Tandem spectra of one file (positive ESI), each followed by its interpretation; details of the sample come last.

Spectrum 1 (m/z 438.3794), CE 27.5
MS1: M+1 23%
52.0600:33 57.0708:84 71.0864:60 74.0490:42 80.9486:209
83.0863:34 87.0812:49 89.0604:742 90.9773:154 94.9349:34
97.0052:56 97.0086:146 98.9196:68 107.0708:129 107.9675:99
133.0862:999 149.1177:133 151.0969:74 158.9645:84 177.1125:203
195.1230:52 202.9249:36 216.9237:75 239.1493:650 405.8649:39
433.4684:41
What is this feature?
Likely formula C23H48O6 ([M+NH4]+, ion C23H52NO6+). Class: Organooxygen compounds. Eluted at 13.3 min.
Structure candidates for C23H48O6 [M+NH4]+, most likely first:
2-[2-[2-[2-(2-tridecoxyethoxy)ethoxy]ethoxy]ethoxy]ethanol, CCCCCCCCCCCCCOCCOCCOCCOCCOCCO, p=30%
CCCCCCCCCCCC(C)OCCOCCOCCOCCOCCO (in silico), p=7%
other, p=63%
Peak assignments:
239.1493: C10H23O6+ (C13H29N lost)
195.1230: C8H19O5+
151.0969: C6H15O4+
149.1177: C7H17O3+
107.0708: C4H11O3+
87.0812: C5H11O+
71.0864: C5H11+
57.0708: C4H9+

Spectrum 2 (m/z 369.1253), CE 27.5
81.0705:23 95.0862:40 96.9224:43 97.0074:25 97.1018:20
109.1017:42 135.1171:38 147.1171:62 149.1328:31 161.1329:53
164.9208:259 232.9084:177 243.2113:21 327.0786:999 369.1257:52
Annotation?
Likely formula C21H21O4P ([M+H]+, ion C21H22O4P+). Class: Organic phosphoric acids and derivatives. Eluted at 13.3 min.
Structure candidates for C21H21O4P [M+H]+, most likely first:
2-Isopropylphenyl diphenyl phosphate, CC(C)c1ccccc1OP(=O)(Oc1ccccc1)Oc1ccccc1, p=24%
diphenyl (4-propan-2-ylphenyl) phosphate, CC(C)c1ccc(OP(=O)(Oc2ccccc2)Oc2ccccc2)cc1, p=7%
other, p=69%
Peak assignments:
369.1257: C21H22O4P+ (precursor)
327.0786: C18H16O4P+ (C3H6 lost)
161.1329: C12H17+
147.1171: C11H15+
109.1017: C8H13+

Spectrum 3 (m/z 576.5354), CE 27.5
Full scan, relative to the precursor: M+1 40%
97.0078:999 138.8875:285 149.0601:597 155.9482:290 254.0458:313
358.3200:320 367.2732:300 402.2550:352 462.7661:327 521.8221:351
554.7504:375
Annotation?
Unknown. Eluted at 13.2 min.

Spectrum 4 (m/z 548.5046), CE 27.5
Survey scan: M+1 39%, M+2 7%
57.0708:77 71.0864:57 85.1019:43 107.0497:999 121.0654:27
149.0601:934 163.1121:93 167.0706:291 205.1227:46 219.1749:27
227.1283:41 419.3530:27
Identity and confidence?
The ion is C35H66NO3+. Class: Fatty Acyls. Eluted at 13.3 min.
Peak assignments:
205.1227: C13H17O2+
167.0706: C9H11O3+
163.1121: C11H15O+
149.0601: C9H9O2+
107.0497: C7H7O+
85.1019: C6H13+
71.0864: C5H11+
57.0708: C4H9+

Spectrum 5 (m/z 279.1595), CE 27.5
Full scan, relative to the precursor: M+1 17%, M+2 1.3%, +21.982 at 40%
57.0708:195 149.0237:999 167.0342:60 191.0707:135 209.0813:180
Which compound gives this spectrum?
Likely formula C16H22O4 ([M+H]+, ion C16H23O4+). Class: Benzene and substituted derivatives. Eluted at 13.0 min.
Structure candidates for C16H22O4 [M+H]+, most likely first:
2-O-pentan-2-yl 1-O-propyl benzene-1,2-dicarboxylate, CCCOC(=O)c1ccccc1C(=O)OC(C)CCC, p=6%
Dibutyl phthalate, CCCCOC(=O)c1ccccc1C(=O)OCCCC, p=4%
Diisobutyl phthalate, CC(C)COC(=O)c1ccccc1C(=O)OCC(C)C, p=3%
other, p=87%
Peak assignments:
209.0813: C11H13O4+ (C5H10 lost)
191.0707: C11H11O3+ (C5H12O lost)
167.0342: C8H7O4+ (C8H16 lost)
149.0237: C8H5O3+ (C8H18O lost)
57.0708: C4H9+

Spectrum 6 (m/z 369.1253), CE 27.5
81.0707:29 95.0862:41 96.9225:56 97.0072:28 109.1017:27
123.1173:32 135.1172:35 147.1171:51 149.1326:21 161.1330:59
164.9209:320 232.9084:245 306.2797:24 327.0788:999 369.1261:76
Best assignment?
Likely formula C21H21O4P ([M+H]+, ion C21H22O4P+). Class: Organic phosphoric acids and derivatives. Eluted at 12.8 min.
Structure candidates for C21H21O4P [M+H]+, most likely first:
2-Isopropylphenyl diphenyl phosphate, CC(C)c1ccccc1OP(=O)(Oc1ccccc1)Oc1ccccc1, p=24%
diphenyl (4-propan-2-ylphenyl) phosphate, CC(C)c1ccc(OP(=O)(Oc2ccccc2)Oc2ccccc2)cc1, p=7%
other, p=69%
Peak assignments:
369.1261: C21H22O4P+ (precursor)
327.0788: C18H16O4P+ (C3H6 lost)
161.1330: C12H17+
147.1171: C11H15+
95.0862: C7H11+

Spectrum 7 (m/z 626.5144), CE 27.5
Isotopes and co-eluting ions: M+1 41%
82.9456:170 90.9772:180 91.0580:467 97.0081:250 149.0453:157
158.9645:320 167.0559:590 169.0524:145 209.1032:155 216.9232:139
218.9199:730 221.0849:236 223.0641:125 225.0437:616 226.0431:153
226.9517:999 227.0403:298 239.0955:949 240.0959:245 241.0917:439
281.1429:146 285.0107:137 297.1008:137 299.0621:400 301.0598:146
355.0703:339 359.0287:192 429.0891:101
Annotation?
No confident match or formula. Eluted at 12.9 min.

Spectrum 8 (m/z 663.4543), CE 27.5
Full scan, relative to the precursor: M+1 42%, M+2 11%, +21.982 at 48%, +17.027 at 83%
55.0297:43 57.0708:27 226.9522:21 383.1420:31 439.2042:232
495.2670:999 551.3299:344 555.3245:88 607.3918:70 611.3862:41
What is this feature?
Level 2: Tris(2,4-di-tert-butylphenyl)phosphate | C42H63O4P | [M+H]+ | CC(C)(C)c1ccc(OP(=O)(Oc2ccc(C(C)(C)C)cc2C(C)(C)C)Oc2ccc(C(C)(C)C)cc2C(C)(C)C)c(C(C)(C)C)c1. (Organic phosphoric acids and derivatives). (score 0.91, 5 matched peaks). Eluted at 13.0 min.
Peak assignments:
607.3918: C38H56O4P+ (C4H8 lost)
551.3299: C34H48O4P+ (C8H16 lost)
495.2670: C30H40O4P+ (C12H24 lost)
439.2042: C26H32O4P+
383.1420: C22H24O4P+

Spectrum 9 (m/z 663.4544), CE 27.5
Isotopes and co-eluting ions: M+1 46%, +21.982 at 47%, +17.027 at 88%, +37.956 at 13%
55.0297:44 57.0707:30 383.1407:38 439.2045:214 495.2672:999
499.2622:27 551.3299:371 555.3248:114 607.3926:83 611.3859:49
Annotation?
[M+H]+ of Tris(2,4-di-tert-butylphenyl)phosphate (C42H63O4P); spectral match. CC(C)(C)c1ccc(OP(=O)(Oc2ccc(C(C)(C)C)cc2C(C)(C)C)Oc2ccc(C(C)(C)C)cc2C(C)(C)C)c(C(C)(C)C)c1. (Organic acids and derivatives > Organic phosphoric acids and derivatives). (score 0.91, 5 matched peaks). Eluted at 12.8 min.
Peak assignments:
607.3926: C38H56O4P+ (C4H8 lost)
551.3299: C34H48O4P+ (C8H16 lost)
495.2672: C30H40O4P+ (C12H24 lost)
439.2045: C26H32O4P+
383.1407: C22H24O4P+

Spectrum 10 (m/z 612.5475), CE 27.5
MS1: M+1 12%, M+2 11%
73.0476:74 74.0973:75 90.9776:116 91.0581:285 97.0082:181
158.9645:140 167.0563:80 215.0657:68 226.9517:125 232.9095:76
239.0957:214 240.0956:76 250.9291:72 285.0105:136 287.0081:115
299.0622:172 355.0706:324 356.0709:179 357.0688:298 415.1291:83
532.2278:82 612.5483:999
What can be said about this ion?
Not annotated. Eluted at 13.0 min.

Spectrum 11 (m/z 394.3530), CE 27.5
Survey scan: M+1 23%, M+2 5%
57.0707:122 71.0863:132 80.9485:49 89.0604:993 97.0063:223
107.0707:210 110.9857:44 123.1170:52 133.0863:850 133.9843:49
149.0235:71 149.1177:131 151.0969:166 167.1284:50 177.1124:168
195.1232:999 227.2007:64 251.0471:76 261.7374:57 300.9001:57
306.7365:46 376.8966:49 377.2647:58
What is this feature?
Likely formula C21H44O5 ([M+NH4]+, ion C21H48NO5+). Class: Organooxygen compounds. Eluted at 13.3 min.
Structure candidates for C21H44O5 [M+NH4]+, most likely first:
2-[2-[2-(2-tridecoxyethoxy)ethoxy]ethoxy]ethanol, CCCCCCCCCCCCCOCCOCCOCCOCCO, p=13%
2-[2-[2-(2-tridecan-7-yloxyethoxy)ethoxy]ethoxy]ethanol, CCCCCCC(CCCCCC)OCCOCCOCCOCCO, p=6%
CCCCCCCCCCCC(C)OCCOCCOCCOCCO (in silico), p=4%
other, p=77%
Peak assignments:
195.1232: C8H19O5+ (C13H29N lost)
151.0969: C6H15O4+
149.1177: C7H17O3+
123.1170: C9H15+
107.0707: C4H11O3+
71.0863: C5H11+
57.0707: C4H9+

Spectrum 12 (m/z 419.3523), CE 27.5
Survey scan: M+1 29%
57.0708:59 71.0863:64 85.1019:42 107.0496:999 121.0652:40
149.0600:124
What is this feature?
The ion is C27H47O3+. Class: Fatty Acyls. Eluted at 13.2 min.
Peak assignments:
149.0600: C9H9O2+
121.0652: C8H9O+
107.0496: C7H7O+
85.1019: C6H13+
71.0863: C5H11+
57.0708: C4H9+

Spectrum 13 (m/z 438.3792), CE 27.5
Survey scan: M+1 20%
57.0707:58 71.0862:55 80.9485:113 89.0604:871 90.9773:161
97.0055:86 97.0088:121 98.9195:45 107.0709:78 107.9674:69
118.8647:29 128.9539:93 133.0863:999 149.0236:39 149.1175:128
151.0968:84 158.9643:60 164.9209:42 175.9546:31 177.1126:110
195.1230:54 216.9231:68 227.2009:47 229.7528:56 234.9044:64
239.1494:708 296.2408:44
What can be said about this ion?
Likely formula C23H48O6 ([M+NH4]+, ion C23H52NO6+). Class: Organooxygen compounds. Eluted at 13.1 min.
Structure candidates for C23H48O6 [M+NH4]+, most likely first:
2-[2-[2-[2-(2-tridecoxyethoxy)ethoxy]ethoxy]ethoxy]ethanol, CCCCCCCCCCCCCOCCOCCOCCOCCOCCO, p=30%
CCCCCCCCCCCC(C)OCCOCCOCCOCCOCCO (in silico), p=7%
other, p=63%
Peak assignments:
239.1494: C10H23O6+ (C13H29N lost)
227.2009: C14H27O2+
195.1230: C8H19O5+
151.0968: C6H15O4+
149.1175: C7H17O3+
107.0709: C4H11O3+
71.0862: C5H11+
57.0707: C4H9+

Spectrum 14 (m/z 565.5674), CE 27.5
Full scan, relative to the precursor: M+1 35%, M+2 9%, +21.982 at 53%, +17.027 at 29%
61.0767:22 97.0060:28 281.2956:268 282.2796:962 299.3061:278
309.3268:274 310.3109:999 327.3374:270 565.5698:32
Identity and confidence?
The ion is C36H73N2O2+. Class: Fatty Acyls. Eluted at 13.4 min.
Peak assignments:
565.5698: C36H73N2O2+ (precursor)
327.3374: C20H43N2O+
310.3109: C20H40NO+
309.3268: C20H41N2+
299.3061: C18H39N2O+
282.2796: C18H36NO+
281.2956: C18H37N2+

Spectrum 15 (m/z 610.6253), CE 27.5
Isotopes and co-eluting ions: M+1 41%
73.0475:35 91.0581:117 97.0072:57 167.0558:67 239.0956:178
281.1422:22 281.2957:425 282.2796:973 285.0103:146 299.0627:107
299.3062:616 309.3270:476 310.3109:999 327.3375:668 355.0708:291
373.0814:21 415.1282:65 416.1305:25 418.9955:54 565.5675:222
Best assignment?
Unassigned. Eluted at 13.4 min.

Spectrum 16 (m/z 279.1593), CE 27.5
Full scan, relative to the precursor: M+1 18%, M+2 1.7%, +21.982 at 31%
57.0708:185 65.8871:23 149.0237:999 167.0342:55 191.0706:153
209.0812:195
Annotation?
Likely formula C16H22O4 ([M+H]+, ion C16H23O4+). Class: Benzene and substituted derivatives. Eluted at 13.2 min.
Structure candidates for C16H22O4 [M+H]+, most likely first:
2-O-pentan-2-yl 1-O-propyl benzene-1,2-dicarboxylate, CCCOC(=O)c1ccccc1C(=O)OC(C)CCC, p=6%
Dibutyl phthalate, CCCCOC(=O)c1ccccc1C(=O)OCCCC, p=4%
Diisobutyl phthalate, CC(C)COC(=O)c1ccccc1C(=O)OCC(C)C, p=3%
other, p=87%
Peak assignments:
209.0812: C11H13O4+ (C5H10 lost)
191.0706: C11H11O3+ (C5H12O lost)
167.0342: C8H7O4+ (C8H16 lost)
149.0237: C8H5O3+ (C8H18O lost)
57.0708: C4H9+

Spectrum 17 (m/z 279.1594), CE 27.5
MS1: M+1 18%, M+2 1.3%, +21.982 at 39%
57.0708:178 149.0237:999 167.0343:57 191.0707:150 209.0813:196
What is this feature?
Likely formula C16H22O4 ([M+H]+, ion C16H23O4+). Class: Benzene and substituted derivatives. Eluted at 12.8 min.
Structure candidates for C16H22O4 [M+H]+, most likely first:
2-O-pentan-2-yl 1-O-propyl benzene-1,2-dicarboxylate, CCCOC(=O)c1ccccc1C(=O)OC(C)CCC, p=6%
Dibutyl phthalate, CCCCOC(=O)c1ccccc1C(=O)OCCCC, p=4%
Diisobutyl phthalate, CC(C)COC(=O)c1ccccc1C(=O)OCC(C)C, p=3%
other, p=87%
Peak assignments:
209.0813: C11H13O4+ (C5H10 lost)
191.0707: C11H11O3+ (C5H12O lost)
167.0343: C8H7O4+ (C8H16 lost)
149.0237: C8H5O3+ (C8H18O lost)
57.0708: C4H9+

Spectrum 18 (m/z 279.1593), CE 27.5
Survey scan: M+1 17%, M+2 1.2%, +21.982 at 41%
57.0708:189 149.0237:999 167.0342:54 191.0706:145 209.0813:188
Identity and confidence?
Likely formula C16H22O4 ([M+H]+, ion C16H23O4+). Class: Benzene and substituted derivatives. Eluted at 13.4 min.
Structure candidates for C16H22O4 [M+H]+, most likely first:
2-O-pentan-2-yl 1-O-propyl benzene-1,2-dicarboxylate, CCCOC(=O)c1ccccc1C(=O)OC(C)CCC, p=6%
Dibutyl phthalate, CCCCOC(=O)c1ccccc1C(=O)OCCCC, p=4%
Diisobutyl phthalate, CC(C)COC(=O)c1ccccc1C(=O)OCC(C)C, p=3%
other, p=87%
Peak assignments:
209.0813: C11H13O4+ (C5H10 lost)
191.0706: C11H11O3+ (C5H12O lost)
167.0342: C8H7O4+ (C8H16 lost)
149.0237: C8H5O3+ (C8H18O lost)
57.0708: C4H9+

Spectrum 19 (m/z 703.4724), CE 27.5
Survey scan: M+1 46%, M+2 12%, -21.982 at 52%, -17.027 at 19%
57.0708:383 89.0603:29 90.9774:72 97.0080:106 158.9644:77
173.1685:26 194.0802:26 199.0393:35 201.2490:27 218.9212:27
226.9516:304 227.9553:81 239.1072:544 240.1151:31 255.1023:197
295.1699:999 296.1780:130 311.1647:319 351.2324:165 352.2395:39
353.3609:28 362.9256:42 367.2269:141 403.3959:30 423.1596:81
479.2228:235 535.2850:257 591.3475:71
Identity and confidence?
Unknown. Eluted at 13.3 min.

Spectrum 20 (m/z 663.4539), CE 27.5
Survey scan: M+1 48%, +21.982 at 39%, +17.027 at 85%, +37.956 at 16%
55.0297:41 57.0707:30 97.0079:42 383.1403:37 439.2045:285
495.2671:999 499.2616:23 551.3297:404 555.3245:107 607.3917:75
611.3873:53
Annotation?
C42H63O4P, seen as [M+H]+. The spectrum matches Tris(2,4-di-tert-butylphenyl)phosphate, CC(C)(C)c1ccc(OP(=O)(Oc2ccc(C(C)(C)C)cc2C(C)(C)C)Oc2ccc(C(C)(C)C)cc2C(C)(C)C)c(C(C)(C)C)c1 (MSI level 2). Belongs to Organic acids and derivatives > Organic phosphoric acids and derivatives. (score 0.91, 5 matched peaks). Eluted at 13.4 min.
Peak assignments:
607.3917: C38H56O4P+ (C4H8 lost)
551.3297: C34H48O4P+ (C8H16 lost)
495.2671: C30H40O4P+ (C12H24 lost)
439.2045: C26H32O4P+

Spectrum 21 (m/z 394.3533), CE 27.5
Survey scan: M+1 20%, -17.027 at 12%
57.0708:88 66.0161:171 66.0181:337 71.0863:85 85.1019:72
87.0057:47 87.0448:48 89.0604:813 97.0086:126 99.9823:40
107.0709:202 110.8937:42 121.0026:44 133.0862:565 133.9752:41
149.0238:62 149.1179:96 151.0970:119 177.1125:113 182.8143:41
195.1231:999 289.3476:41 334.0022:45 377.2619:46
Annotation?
Likely formula C21H44O5 ([M+NH4]+, ion C21H48NO5+). Class: Organooxygen compounds. Eluted at 13.5 min.
Structure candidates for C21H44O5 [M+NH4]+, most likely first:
2-[2-[2-(2-tridecoxyethoxy)ethoxy]ethoxy]ethanol, CCCCCCCCCCCCCOCCOCCOCCOCCO, p=13%
2-[2-[2-(2-tridecan-7-yloxyethoxy)ethoxy]ethoxy]ethanol, CCCCCCC(CCCCCC)OCCOCCOCCOCCO, p=6%
CCCCCCCCCCCC(C)OCCOCCOCCOCCO (in silico), p=4%
other, p=77%
Peak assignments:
195.1231: C8H19O5+ (C13H29N lost)
151.0970: C6H15O4+
149.1179: C7H17O3+
107.0709: C4H11O3+
87.0448: C4H7O2+
85.1019: C6H13+
71.0863: C5H11+
57.0708: C4H9+

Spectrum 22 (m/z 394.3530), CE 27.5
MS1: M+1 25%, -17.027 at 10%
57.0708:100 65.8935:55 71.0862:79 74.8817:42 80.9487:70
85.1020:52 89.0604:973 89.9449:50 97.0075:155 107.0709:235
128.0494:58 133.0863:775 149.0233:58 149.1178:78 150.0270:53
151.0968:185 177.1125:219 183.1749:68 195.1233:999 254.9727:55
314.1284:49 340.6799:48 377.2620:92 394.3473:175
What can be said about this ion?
Likely formula C21H44O5 ([M+NH4]+, ion C21H48NO5+). Class: Organooxygen compounds. Eluted at 12.9 min.
Structure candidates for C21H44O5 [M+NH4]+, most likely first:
2-[2-[2-(2-tridecoxyethoxy)ethoxy]ethoxy]ethanol, CCCCCCCCCCCCCOCCOCCOCCOCCO, p=13%
2-[2-[2-(2-tridecan-7-yloxyethoxy)ethoxy]ethoxy]ethanol, CCCCCCC(CCCCCC)OCCOCCOCCOCCO, p=6%
CCCCCCCCCCCC(C)OCCOCCOCCOCCO (in silico), p=4%
other, p=77%
Peak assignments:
195.1233: C8H19O5+ (C13H29N lost)
183.1749: C12H23O+
151.0968: C6H15O4+
149.1178: C7H17O3+
107.0709: C4H11O3+
85.1020: C6H13+
71.0862: C5H11+
57.0708: C4H9+

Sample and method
Organism or sample type: Homo sapiens
Instrument: Thermo Q Exactive Orbitrap
Preparation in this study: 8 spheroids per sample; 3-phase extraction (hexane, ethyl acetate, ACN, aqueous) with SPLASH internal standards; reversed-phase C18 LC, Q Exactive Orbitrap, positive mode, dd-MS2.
Material: Adipocyte spheroids
Strain: TERT-hWA
Time: day 0
Extract: hexane phase
Treatment: adipogenic differentiation cocktail
Method: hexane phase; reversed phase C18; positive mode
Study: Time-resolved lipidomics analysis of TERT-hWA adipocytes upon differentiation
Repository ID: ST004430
